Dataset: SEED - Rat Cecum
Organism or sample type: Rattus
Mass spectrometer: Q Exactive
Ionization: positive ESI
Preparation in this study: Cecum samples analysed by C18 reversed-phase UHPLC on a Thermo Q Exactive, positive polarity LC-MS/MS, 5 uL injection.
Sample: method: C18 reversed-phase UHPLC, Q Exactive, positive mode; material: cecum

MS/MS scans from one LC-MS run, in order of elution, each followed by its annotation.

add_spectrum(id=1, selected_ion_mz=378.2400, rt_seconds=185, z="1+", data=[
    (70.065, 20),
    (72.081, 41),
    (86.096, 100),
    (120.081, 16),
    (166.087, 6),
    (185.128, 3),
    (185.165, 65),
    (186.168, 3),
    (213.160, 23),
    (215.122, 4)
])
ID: C20H32N3O4+; most likely C20H31N3O4 as [M+H]+. No structure assigned.
Candidates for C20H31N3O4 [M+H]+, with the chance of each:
Ile-Val-Phe, CCC(C)C(N)C(=O)NC(C(=O)NC(Cc1ccccc1)C(=O)O)C(C)C (0.44)
Leu-Val-Phe, CC(C)CC(N)C(=O)NC(C(=O)NC(Cc1ccccc1)C(=O)O)C(C)C (0.04)
Val-Ile-Phe, CCC(C)C(NC(=O)C(N)C(C)C)C(=O)NC(Cc1ccccc1)C(=O)O (0.03)
not listed (0.49)
Annotated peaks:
m/z 213.160 C11H21N2O2+
m/z 185.165 C10H21N2O+
m/z 166.087 C9H12NO2+
m/z 120.081 C8H10N+
m/z 86.096 C5H12N+
m/z 72.081 C4H10N+
m/z 70.065 C4H8N+

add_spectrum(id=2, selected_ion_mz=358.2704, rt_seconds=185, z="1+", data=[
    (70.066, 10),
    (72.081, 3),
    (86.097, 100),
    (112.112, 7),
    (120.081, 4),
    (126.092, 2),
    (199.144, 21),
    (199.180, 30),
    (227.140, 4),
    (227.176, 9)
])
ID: C18H36N3O4+; most likely C18H35N3O4 as [M+H]+. No structure assigned.
Candidates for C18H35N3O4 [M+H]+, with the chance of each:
Leu-leu-leu, CC(C)CC(N)C(=O)NC(CC(C)C)C(=O)NC(CC(C)C)C(=O)O (0.13)
not listed (0.87)
Annotated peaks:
m/z 227.176 C12H23N2O2+
m/z 199.180 C11H23N2O+
m/z 199.144 C10H19N2O2+
m/z 112.112 C7H14N+
m/z 86.097 C5H12N+
m/z 70.066 C4H8N+

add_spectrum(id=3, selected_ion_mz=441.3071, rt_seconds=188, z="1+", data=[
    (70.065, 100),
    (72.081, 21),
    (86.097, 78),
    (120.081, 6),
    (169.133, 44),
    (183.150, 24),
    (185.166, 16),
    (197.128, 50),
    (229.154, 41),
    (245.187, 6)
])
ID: Level 3: related to the [M+H]+ ion of diprotin A, CCC(C)C(N)C(=O)N1CCCC1C(=O)NC(C(=O)O)C(C)CC, with +C5H9NO (+99.0684 Da). Ion C22H41N4O5+, neutral C22H40N4O5. Treat the relationship as a lead only.
Annotated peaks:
m/z 229.154 C11H21N2O3+
m/z 197.128 C10H17N2O2+
m/z 185.166 C10H21N2O+
m/z 183.150 C10H19N2O+
m/z 169.133 C9H17N2O+
m/z 86.097 C5H12N+
m/z 72.081 C4H10N+
m/z 70.065 C4H8N+

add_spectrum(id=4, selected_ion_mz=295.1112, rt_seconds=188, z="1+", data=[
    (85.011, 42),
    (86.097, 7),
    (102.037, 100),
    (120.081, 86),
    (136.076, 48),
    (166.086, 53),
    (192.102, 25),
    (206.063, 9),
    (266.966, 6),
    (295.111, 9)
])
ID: C14H19N2O3S+; most likely C14H18N2O3S as [M+H]+. No structure assigned.
Annotated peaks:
m/z 295.111 precursor
m/z 206.063 C11H12NOS+ (loss of C3H7NO2)
m/z 192.102 C11H14NO2+
m/z 166.086 C9H12NO2+
m/z 136.076 C8H10NO+
m/z 120.081 C8H10N+
m/z 102.037 C4H8NS+
m/z 86.097 C5H12N+
m/z 85.011 C4H5S+

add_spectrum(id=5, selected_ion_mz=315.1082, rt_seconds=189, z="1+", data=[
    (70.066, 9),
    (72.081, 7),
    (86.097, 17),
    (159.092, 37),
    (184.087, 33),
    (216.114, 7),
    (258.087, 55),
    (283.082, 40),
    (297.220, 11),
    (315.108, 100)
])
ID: C15H15N4O4+; most likely C15H14N4O4 as [M+H]+. No structure assigned. Likely class: Pteridines and derivatives.
Annotated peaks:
m/z 315.108 precursor
m/z 283.082 C14H11N4O3+ (loss of CH4O)
m/z 258.087 C13H12N3O3+ (loss of C2H3NO)
m/z 216.114 C12H14N3O+ (loss of C3HNO3)
m/z 184.087 C11H10N3+
m/z 159.092 C10H11N2+
m/z 70.066 C4H8N+

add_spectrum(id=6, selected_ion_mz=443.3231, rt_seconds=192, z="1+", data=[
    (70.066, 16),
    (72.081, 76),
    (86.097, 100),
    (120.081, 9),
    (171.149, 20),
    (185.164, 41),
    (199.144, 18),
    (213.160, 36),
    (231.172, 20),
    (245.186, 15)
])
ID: C22H43N4O5+; most likely C22H42N4O5 as [M+H]+. No structure assigned.
Annotated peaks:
m/z 245.186 C12H25N2O3+
m/z 213.160 C11H21N2O2+
m/z 199.144 C10H19N2O2+
m/z 185.164 C10H21N2O+
m/z 171.149 C9H19N2O+
m/z 120.081 C8H10N+
m/z 86.097 C5H12N+
m/z 72.081 C4H10N+
m/z 70.066 C4H8N+

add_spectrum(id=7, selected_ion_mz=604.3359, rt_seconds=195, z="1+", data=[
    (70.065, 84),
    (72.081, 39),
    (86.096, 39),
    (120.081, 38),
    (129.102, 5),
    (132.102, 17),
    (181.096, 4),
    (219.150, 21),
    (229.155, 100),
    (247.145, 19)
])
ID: The ion is C30H46N5O8+.
Annotated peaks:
m/z 247.145 C14H19N2O2+
m/z 229.155 C11H21N2O3+
m/z 219.150 C13H19N2O+
m/z 181.096 C9H13N2O2+
m/z 132.102 C6H14NO2+
m/z 129.102 C6H13N2O+
m/z 120.081 C8H10N+
m/z 86.096 C5H12N+
m/z 72.081 C4H10N+
m/z 70.065 C4H8N+

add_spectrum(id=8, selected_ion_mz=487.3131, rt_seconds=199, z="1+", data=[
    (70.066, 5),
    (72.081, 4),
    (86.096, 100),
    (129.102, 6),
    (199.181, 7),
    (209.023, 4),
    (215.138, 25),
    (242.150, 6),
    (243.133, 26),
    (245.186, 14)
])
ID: The ion is C23H43N4O7+.
Annotated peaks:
m/z 245.186 C12H25N2O3+
m/z 243.133 C11H19N2O4+
m/z 242.150 C11H20N3O3+
m/z 215.138 C10H19N2O3+
m/z 199.181 C11H23N2O+
m/z 129.102 C6H13N2O+
m/z 86.096 C5H12N+
m/z 72.081 C4H10N+
m/z 70.066 C4H8N+

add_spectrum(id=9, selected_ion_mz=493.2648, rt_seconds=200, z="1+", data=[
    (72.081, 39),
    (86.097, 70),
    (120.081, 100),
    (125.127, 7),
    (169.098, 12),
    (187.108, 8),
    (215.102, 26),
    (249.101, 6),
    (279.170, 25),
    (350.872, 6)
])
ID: C24H37N4O7+; most likely C24H36N4O7 as [M+H]+. No structure assigned. Likely class: Polypeptides.
Annotated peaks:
m/z 279.170 C15H23N2O3+
m/z 249.101 C16H13N2O+
m/z 215.102 C9H15N2O4+
m/z 187.108 C8H15N2O3+
m/z 169.098 C8H13N2O2+
m/z 120.081 C8H10N+
m/z 86.097 C5H12N+
m/z 72.081 C4H10N+

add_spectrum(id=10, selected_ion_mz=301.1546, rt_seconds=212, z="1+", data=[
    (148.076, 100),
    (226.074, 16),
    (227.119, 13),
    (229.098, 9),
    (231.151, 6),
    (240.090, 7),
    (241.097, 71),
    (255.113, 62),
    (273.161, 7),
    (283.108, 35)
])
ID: Best ion formula, uncertain: C17H21N2O3+.
Annotated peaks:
m/z 255.113 C15H15N2O2+ (loss of C2H6O)
m/z 241.097 C14H13N2O2+ (loss of C3H8O)
m/z 229.098 C13H13N2O2+ (loss of C4H8O)
m/z 227.119 C14H15N2O+ (loss of C3H6O2)
m/z 226.074 C13H10N2O2+•
m/z 148.076 C9H10NO+

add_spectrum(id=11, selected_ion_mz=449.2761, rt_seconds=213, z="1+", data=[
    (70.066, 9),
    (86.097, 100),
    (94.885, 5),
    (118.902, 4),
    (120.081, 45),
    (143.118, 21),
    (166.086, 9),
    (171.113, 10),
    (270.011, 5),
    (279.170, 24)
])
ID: C23H37N4O5+; most likely C23H36N4O5 as [M+H]+. No structure assigned.
Annotated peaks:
m/z 279.170 C15H23N2O3+
m/z 171.113 C8H15N2O2+
m/z 166.086 C9H12NO2+
m/z 143.118 C7H15N2O+
m/z 120.081 C8H10N+
m/z 86.097 C5H12N+
m/z 70.066 C4H8N+

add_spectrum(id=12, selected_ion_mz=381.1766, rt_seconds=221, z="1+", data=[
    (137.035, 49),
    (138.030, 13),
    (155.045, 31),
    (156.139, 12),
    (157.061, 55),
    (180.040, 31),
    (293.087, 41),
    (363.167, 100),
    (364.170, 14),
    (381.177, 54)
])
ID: C17H25N4O6+; most likely C17H24N4O6 as [M+H]+. No structure assigned.
Annotated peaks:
m/z 381.177 precursor
m/z 363.167 C17H23N4O5+ (loss of H2O)
m/z 293.087 C12H13N4O5+ (loss of C5H12O)
m/z 180.040 C7H6N3O3+
m/z 157.061 C6H9N2O3+
m/z 156.139 C9H18NO+
m/z 155.045 C6H7N2O3+
m/z 138.030 C5H4N3O2+
m/z 137.035 C6H5N2O2+

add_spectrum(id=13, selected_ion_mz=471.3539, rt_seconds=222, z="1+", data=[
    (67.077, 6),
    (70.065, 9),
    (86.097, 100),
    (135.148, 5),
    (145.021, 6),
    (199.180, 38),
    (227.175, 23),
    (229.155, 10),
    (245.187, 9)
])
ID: The ion is C24H47N4O5+.
Annotated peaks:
m/z 245.187 C12H25N2O3+
m/z 229.155 C11H21N2O3+
m/z 227.175 C12H23N2O2+
m/z 199.180 C11H23N2O+
m/z 86.097 C5H12N+
m/z 70.065 C4H8N+

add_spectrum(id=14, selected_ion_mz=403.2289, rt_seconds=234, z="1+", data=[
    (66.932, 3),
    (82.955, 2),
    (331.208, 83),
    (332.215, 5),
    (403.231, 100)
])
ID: C18H36NaO8+; most likely C18H36O8 as [M+Na]+. No structure assigned.
Candidates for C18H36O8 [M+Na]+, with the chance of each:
CCC(C)COCCOCCOCCOCCOCCOCCC(=O)O (0.24)
CC(O)COC(C)COC(C)COC(C)COC(C)COCCC(=O)O (0.23)
CCCCCOCCOCCOCCOCCOCCOCCC(=O)O (0.04)
not listed (0.49)
Annotated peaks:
m/z 403.231 precursor
m/z 331.208 C15H32NaO6+ (loss of C3H4O2)

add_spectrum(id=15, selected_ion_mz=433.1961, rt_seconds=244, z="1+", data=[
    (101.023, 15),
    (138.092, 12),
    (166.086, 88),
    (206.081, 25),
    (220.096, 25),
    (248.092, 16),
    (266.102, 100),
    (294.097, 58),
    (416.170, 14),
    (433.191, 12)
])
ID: The ion is C22H29N2O7+.
Annotated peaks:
m/z 416.170 C22H26NO7+ (loss of NH3)
m/z 294.097 C14H16NO6+
m/z 266.102 C13H16NO5+
m/z 248.092 C13H14NO4+
m/z 220.096 C12H14NO3+
m/z 206.081 C11H12NO3+
m/z 166.086 C9H12NO2+
m/z 138.092 C8H12NO+
m/z 101.023 C4H5O3+

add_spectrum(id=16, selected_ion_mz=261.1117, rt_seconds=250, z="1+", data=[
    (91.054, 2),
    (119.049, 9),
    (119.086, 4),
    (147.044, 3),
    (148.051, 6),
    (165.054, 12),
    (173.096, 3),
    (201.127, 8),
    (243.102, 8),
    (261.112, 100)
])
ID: The ion is C15H17O4+.
Annotated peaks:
m/z 261.112 precursor
m/z 243.102 C15H15O3+ (loss of H2O)
m/z 173.096 C12H13O+ (loss of C3H4O3)
m/z 165.054 C9H9O3+ (loss of C6H8O)
m/z 148.051 C9H8O2+•
m/z 147.044 C9H7O2+
m/z 119.086 C9H11+
m/z 119.049 C8H7O+
m/z 91.054 C7H7+

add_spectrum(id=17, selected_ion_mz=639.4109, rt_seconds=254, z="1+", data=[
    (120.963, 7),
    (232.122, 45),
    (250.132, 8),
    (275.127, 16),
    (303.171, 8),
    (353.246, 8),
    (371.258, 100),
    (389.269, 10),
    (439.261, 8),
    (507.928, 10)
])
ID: No annotation.

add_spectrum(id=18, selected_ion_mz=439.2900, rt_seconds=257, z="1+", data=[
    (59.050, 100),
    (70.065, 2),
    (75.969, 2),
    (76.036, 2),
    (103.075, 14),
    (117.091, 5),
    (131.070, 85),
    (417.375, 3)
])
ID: C21H43O9+; most likely C21H42O9 as [M+H]+. No structure assigned.
Candidates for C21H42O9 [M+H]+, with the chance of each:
CC(O)COC(C)COC(C)COC(C)COC(C)COC(C)COC(C)C(=O)O (in silico) (0.17)
CC(O)COC(C)COC(C)COC(C)COC(C)COC(C)COCCC(=O)O (0.08)
not listed (0.75)
Annotated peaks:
m/z 131.070 C6H11O3+
m/z 117.091 C6H13O2+
m/z 103.075 C5H11O2+
m/z 59.050 C3H7O+

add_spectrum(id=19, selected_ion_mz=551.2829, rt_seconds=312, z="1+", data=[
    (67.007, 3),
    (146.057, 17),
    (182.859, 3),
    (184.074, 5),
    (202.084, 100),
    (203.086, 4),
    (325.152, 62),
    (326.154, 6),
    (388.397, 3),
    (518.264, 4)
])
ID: Not annotated.

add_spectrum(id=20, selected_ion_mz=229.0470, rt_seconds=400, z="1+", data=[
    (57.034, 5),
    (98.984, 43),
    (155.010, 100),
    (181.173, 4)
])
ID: The ion is C6H14O7P+.
Annotated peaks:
m/z 155.010 C3H8O5P+ (loss of C3H6O2)
m/z 98.984 H4O4P+
m/z 57.034 C3H5O+
